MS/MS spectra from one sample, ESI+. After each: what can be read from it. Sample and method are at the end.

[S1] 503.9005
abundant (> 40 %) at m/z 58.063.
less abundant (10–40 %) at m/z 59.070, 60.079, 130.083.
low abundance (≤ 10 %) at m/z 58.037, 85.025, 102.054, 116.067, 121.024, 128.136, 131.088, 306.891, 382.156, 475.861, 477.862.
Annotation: No confident match or formula. Elutes at 2.4 min.

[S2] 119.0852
abundant (> 40 %) at m/z 51.024 [C4H3+ loss of C5H8], 65.038 [C5H5+ loss of C4H6], 77.039 [C6H5+ loss of C3H6], 78.046.
less abundant (10–40 %) at m/z 52.030, 63.024 [C5H3+ loss of C4H8], 67.030, 67.052, 74.018, 79.055 [C6H7+ loss of C3H4], 91.056, 94.039.
low abundance (≤ 10 %) at m/z 50.015, 53.041, 62.014, 76.020, 89.039, 92.057, 102.045, 103.052, 104.059, 115.056.
Annotation: The ion is C9H11+. (p = 0.99). Elutes at 2.8 min.

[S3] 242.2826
abundant (> 40 %) at m/z 57.069 [C4H9+ loss of C12H27N].
less abundant (10–40 %) at m/z 70.072, 129.062, 133.060.
low abundance (≤ 10 %) at m/z 58.073, 96.081, 103.052.
Annotation: The ion is C16H36N+. (p = 1.00). Elutes at 3.2 min.

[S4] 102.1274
abundant (> 40 %) at m/z 58.065 [C3H8N+ loss of C3H8].
less abundant (10–40 %) at m/z 51.023, 78.035.
low abundance (≤ 10 %) at m/z 56.047, 60.983, 88.936.
Annotation: Ion C6H16N+, likely [M+H]+ of C6H15N; structure open. Class: Organonitrogen compounds. (p = 0.98). Elutes at 3.3 min.
Chance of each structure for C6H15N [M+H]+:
- Triethylamine, CCN(CC)CC (44%)
- 1,3-Dimethylbutylamine, CC(C)CC(C)N (9%)
- Dipropylamine, CCCNCCC (8%)
- N,N-dimethylbutylamine, CCCCN(C)C (6%)
- something else (33%)

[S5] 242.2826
abundant (> 40 %) at m/z 57.069 [C4H9+ loss of C12H27N].
less abundant (10–40 %) at m/z 78.045, 85.027, 91.057.
low abundance (≤ 10 %) at m/z 55.055, 71.084, 74.936, 93.056, 95.087, 96.094, 104.063, 117.036, 149.099, 154.079.
Annotation: The ion is C16H36N+. Class: Organonitrogen compounds. (p = 0.98). Elutes at 3.3 min.

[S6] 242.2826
abundant (> 40 %) at m/z 57.070 [C4H9+ loss of C12H27N].
less abundant (10–40 %) at m/z 58.072, 65.035, 70.066, 71.084 [C5H11+ loss of C11H25N], 143.082.
low abundance (≤ 10 %) at m/z 55.050, 77.034, 105.072, 107.080, 119.085, 128.055, 129.066, 141.066, 165.068, 171.083, 179.078, 187.100, 198.085.
Annotation: The ion is C16H36N+. (p = 0.98). Elutes at 3.4 min.

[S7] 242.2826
abundant (> 40 %) at m/z 57.069 [C4H9+ loss of C12H27N].
less abundant (10–40 %) at m/z 55.016, 96.961.
low abundance (≤ 10 %) at m/z 71.085 [C5H11+ loss of C11H25N], 72.936, 74.937, 77.036, 78.046, 92.054, 106.046, 116.878, 117.069, 141.070, 174.097, 174.856, 196.117.
Annotation: The ion is C16H36N+. (p = 0.94). Elutes at 3.4 min.

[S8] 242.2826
abundant (> 40 %) at m/z 57.069 [C4H9+ loss of C12H27N].
less abundant (10–40 %) at m/z 55.054 [C4H7+ loss of C12H29N], 57.937, 60.045, 71.086 [C5H11+ loss of C11H25N], 117.046, 135.981, 136.888, 142.077, 202.095.
low abundance (≤ 10 %) at m/z 58.073, 67.054, 78.045, 91.057, 93.050, 103.051, 115.960, 145.107, 229.143.
Annotation: The ion is C16H36N+. (p = 0.94). Elutes at 3.4 min.

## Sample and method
Study organism: Marine sponges, algae and tunicates
Study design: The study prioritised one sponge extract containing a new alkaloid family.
Run details: method: UPLC-QTOF MS/MS, Agilent 6545; extract: n-BuOH partition of EtOH extract; material: marine sponge n-BuOH extract
Study: Marine Specimens Lab
